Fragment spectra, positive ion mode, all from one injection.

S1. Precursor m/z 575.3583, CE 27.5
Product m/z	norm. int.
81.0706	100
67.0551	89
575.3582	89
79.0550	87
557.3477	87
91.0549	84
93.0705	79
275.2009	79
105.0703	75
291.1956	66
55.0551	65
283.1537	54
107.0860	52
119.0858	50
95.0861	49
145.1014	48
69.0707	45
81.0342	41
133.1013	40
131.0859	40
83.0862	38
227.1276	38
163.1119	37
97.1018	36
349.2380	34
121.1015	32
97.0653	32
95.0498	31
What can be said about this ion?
The ion is C33H51O8+.
Peak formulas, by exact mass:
575.3582 C33H51O8+ precursor
557.3477 C33H49O7+ loss of H2O
349.2380 C21H33O4+
291.1956 C18H27O3+
283.1537 C15H23O5+
275.2009 C18H27O2+
227.1276 C12H19O4+
163.1119 C11H15O+
145.1014 C11H13+
133.1013 C10H13+
131.0859 C10H11+
121.1015 C9H13+
119.0858 C9H11+
107.0860 C8H11+
105.0703 C8H9+
97.1018 C7H13+
97.0653 C6H9O+
95.0861 C7H11+
95.0498 C6H7O+
93.0705 C7H9+
91.0549 C7H7+
83.0862 C6H11+
81.0706 C6H9+
81.0342 C5H5O+
79.0550 C6H7+
69.0707 C5H9+
67.0551 C5H7+
55.0551 C4H7+

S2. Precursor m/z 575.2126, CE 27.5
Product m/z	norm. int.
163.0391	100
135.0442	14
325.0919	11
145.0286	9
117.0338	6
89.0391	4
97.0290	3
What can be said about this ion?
The ion is C29H35O12+.
Peak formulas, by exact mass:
325.0919 C15H17O8+
163.0391 C9H7O3+
145.0286 C9H5O2+
135.0442 C8H7O2+
117.0338 C8H5O+
89.0391 C7H5+

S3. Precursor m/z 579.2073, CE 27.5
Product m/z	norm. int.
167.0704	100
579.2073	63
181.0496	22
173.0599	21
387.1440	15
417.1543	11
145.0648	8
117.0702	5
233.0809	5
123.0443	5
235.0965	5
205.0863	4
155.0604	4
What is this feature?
The ion is C28H35O13+. Likely class: Lignan glycosides.
Peak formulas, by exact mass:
579.2073 C28H35O13+ precursor
417.1543 C22H25O8+ loss of C6H10O5
387.1440 C21H23O7+ loss of C7H12O6
235.0965 C13H15O4+
233.0809 C13H13O4+
205.0863 C12H13O3+
181.0496 C9H9O4+
173.0599 C11H9O2+
167.0704 C9H11O3+
145.0648 C10H9O+
123.0443 C7H7O2+
117.0702 C9H9+

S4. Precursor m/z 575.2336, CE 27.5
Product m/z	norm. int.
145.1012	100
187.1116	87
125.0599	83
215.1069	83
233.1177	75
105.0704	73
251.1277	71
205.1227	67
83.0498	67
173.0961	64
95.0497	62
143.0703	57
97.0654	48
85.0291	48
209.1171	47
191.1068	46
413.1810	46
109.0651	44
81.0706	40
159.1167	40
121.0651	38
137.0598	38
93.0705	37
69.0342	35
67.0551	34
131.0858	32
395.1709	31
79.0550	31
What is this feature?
The ion is C26H39O14+.
Peak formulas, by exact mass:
413.1810 C20H29O9+ loss of C6H10O5
395.1709 C20H27O8+ loss of C6H12O6
251.1277 C14H19O4+
233.1177 C14H17O3+
215.1069 C14H15O2+
209.1171 C12H17O3+
205.1227 C13H17O2+
191.1068 C12H15O2+
187.1116 C13H15O+
173.0961 C12H13O+
159.1167 C12H15+
145.1012 C11H13+
143.0703 C7H11O3+
137.0598 C8H9O2+
131.0858 C10H11+
125.0599 C7H9O2+
121.0651 C8H9O+
109.0651 C7H9O+
105.0704 C8H9+
97.0654 C6H9O+
95.0497 C6H7O+
93.0705 C7H9+
85.0291 C4H5O2+
83.0498 C5H7O+
81.0706 C6H9+
79.0550 C6H7+
69.0342 C4H5O+
67.0551 C5H7+

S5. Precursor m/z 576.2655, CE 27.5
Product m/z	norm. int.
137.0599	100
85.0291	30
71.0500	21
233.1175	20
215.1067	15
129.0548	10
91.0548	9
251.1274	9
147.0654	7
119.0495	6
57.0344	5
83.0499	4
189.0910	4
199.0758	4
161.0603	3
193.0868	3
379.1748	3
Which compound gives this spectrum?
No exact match. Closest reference: Teucardoside, CC1=CC(=O)C2(OC3OC(C)C(O)C(O)C3O)C=COC(OC3OC(CO)C(O)C(O)C3O)C12 ([M+NH4]+ 508.2025), shifted by +68.0626 (+C5H8). Ion C26H42NO13+, neutral C26H38O13. The link is tentative.
Peak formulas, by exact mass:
233.1175 C14H17O3+
215.1067 C14H15O2+
137.0599 C8H9O2+
129.0548 C6H9O3+
119.0495 C8H7O+
91.0548 C7H7+
85.0291 C4H5O2+
83.0499 C5H7O+
71.0500 C4H7O+
57.0344 C3H5O+

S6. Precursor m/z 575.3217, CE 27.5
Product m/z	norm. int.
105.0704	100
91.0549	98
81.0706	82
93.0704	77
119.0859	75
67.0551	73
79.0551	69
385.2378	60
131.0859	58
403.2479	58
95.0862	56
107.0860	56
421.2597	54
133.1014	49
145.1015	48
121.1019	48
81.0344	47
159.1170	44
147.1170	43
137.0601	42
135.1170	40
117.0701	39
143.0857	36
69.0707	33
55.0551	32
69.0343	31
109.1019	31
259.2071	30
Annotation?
The ion is C32H47O9+.
Peak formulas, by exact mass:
421.2597 C24H37O6+ loss of C8H10O3
403.2479 C24H35O5+ loss of C8H12O4
385.2378 C24H33O4+ loss of C8H14O5
259.2071 C18H27O+
159.1170 C12H15+
147.1170 C11H15+
145.1015 C11H13+
143.0857 C11H11+
137.0601 C8H9O2+
135.1170 C10H15+
133.1014 C10H13+
131.0859 C10H11+
121.1019 C9H13+
119.0859 C9H11+
117.0701 C9H9+
109.1019 C8H13+
107.0860 C8H11+
105.0704 C8H9+
95.0862 C7H11+
93.0704 C7H9+
91.0549 C7H7+
81.0706 C6H9+
81.0344 C5H5O+
79.0551 C6H7+
69.0707 C5H9+
69.0343 C4H5O+
67.0551 C5H7+
55.0551 C4H7+

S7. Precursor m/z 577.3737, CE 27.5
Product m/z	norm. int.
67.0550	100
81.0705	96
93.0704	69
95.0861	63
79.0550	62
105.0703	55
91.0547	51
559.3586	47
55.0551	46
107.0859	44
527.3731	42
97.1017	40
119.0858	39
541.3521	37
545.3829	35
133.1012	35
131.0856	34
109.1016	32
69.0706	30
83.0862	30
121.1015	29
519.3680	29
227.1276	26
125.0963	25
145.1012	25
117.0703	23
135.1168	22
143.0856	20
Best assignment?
The ion is C33H53O8+.
Peak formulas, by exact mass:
541.3521 C33H49O6+ loss of 2 H2O
519.3680 C31H51O6+ loss of C2H2O2
227.1276 C12H19O4+
145.1012 C11H13+
143.0856 C11H11+
135.1168 C10H15+
133.1012 C10H13+
131.0856 C10H11+
125.0963 C8H13O+
121.1015 C9H13+
119.0858 C9H11+
117.0703 C9H9+
109.1016 C8H13+
107.0859 C8H11+
105.0703 C8H9+
97.1017 C7H13+
95.0861 C7H11+
93.0704 C7H9+
91.0547 C7H7+
83.0862 C6H11+
81.0705 C6H9+
79.0550 C6H7+
69.0706 C5H9+
67.0550 C5H7+
55.0551 C4H7+

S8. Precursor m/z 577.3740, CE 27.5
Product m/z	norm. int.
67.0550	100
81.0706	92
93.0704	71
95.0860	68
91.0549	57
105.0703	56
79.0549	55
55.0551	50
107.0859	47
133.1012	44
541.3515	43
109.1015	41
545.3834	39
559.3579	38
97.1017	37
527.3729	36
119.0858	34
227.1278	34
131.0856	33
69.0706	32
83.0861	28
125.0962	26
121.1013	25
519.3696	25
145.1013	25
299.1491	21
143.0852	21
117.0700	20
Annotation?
The ion is C33H53O8+.
Peak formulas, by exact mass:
519.3696 C31H51O6+ loss of C2H2O2
299.1491 C15H23O6+
227.1278 C12H19O4+
145.1013 C11H13+
143.0852 C11H11+
133.1012 C10H13+
131.0856 C10H11+
125.0962 C8H13O+
121.1013 C9H13+
119.0858 C9H11+
117.0700 C9H9+
109.1015 C8H13+
107.0859 C8H11+
105.0703 C8H9+
97.1017 C7H13+
95.0860 C7H11+
93.0704 C7H9+
91.0549 C7H7+
83.0861 C6H11+
81.0706 C6H9+
79.0549 C6H7+
69.0706 C5H9+
67.0550 C5H7+
55.0551 C4H7+

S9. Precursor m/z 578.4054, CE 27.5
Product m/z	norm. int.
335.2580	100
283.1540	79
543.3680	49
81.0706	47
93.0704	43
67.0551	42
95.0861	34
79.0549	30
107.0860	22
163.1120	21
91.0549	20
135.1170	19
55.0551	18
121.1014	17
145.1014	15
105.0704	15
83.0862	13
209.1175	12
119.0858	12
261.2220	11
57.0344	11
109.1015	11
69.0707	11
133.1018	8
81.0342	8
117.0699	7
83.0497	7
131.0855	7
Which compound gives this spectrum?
C33H56NO7+; most likely C33H52O7 as [M+NH4]+. No structure assigned.
Peak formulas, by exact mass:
543.3680 C33H51O6+ loss of H2O + NH3
335.2580 C21H35O3+
283.1540 C15H23O5+
261.2220 C18H29O+
209.1175 C12H17O3+
163.1120 C11H15O+
145.1014 C11H13+
135.1170 C10H15+
133.1018 C10H13+
131.0855 C10H11+
121.1014 C9H13+
119.0858 C9H11+
117.0699 C9H9+
109.1015 C8H13+
107.0860 C8H11+
105.0704 C8H9+
95.0861 C7H11+
93.0704 C7H9+
91.0549 C7H7+
83.0862 C6H11+
83.0497 C5H7O+
81.0706 C6H9+
81.0342 C5H5O+
79.0549 C6H7+
69.0707 C5H9+
67.0551 C5H7+
57.0344 C3H5O+
55.0551 C4H7+

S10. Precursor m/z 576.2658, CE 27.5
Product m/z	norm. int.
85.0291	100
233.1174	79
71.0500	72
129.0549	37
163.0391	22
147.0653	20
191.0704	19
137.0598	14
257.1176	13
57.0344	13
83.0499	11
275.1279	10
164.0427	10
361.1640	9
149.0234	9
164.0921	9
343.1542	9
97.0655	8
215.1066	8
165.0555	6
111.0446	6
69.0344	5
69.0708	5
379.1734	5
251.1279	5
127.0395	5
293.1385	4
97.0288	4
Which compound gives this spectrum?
C26H42NO13+; most likely C26H38O13 as [M+NH4]+. No structure assigned.
Peak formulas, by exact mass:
293.1385 C16H21O5+
275.1279 C16H19O4+
257.1176 C16H17O3+
251.1279 C14H19O4+
233.1174 C14H17O3+
215.1066 C14H15O2+
191.0704 C11H11O3+
165.0555 C9H9O3+
164.0921 C6H14NO4+
163.0391 C9H7O3+
149.0234 C8H5O3+
147.0653 C6H11O4+
137.0598 C8H9O2+
129.0549 C6H9O3+
127.0395 C6H7O3+
111.0446 C6H7O2+
97.0655 C6H9O+
97.0288 C5H5O2+
85.0291 C4H5O2+
83.0499 C5H7O+
71.0500 C4H7O+
69.0708 C5H9+
69.0344 C4H5O+
57.0344 C3H5O+

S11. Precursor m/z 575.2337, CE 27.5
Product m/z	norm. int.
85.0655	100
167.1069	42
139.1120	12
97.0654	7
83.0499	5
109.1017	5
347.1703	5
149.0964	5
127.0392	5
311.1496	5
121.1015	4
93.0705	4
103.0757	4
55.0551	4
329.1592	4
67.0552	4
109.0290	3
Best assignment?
C26H39O14+; most likely C26H38O14 as [M+H]+. No structure assigned.
Peak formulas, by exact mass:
347.1703 C16H27O8+
311.1496 C16H23O6+
167.1069 C10H15O2+
149.0964 C10H13O+
139.1120 C9H15O+
127.0392 C6H7O3+
121.1015 C9H13+
109.1017 C8H13+
97.0654 C6H9O+
93.0705 C7H9+
85.0655 C5H9O+
83.0499 C5H7O+

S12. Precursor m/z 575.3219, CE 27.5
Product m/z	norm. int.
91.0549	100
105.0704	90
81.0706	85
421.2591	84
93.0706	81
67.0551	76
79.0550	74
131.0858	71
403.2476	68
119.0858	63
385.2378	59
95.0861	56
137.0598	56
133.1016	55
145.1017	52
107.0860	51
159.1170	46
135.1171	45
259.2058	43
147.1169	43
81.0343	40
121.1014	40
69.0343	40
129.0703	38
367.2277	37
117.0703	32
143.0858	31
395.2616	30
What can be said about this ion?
The ion is C32H47O9+.
Peak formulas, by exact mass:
421.2591 C24H37O6+ loss of C8H10O3
403.2476 C24H35O5+ loss of C8H12O4
385.2378 C24H33O4+ loss of C8H14O5
367.2277 C24H31O3+
259.2058 C18H27O+
159.1170 C12H15+
147.1169 C11H15+
145.1017 C11H13+
143.0858 C11H11+
137.0598 C8H9O2+
135.1171 C10H15+
133.1016 C10H13+
131.0858 C10H11+
129.0703 C10H9+
121.1014 C9H13+
119.0858 C9H11+
117.0703 C9H9+
107.0860 C8H11+
105.0704 C8H9+
95.0861 C7H11+
93.0706 C7H9+
91.0549 C7H7+
81.0706 C6H9+
81.0343 C5H5O+
79.0550 C6H7+
69.0343 C4H5O+
67.0551 C5H7+

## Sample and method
Species named by the depositors: Forsythia viridissima
MS platform: Q Exactive
Project: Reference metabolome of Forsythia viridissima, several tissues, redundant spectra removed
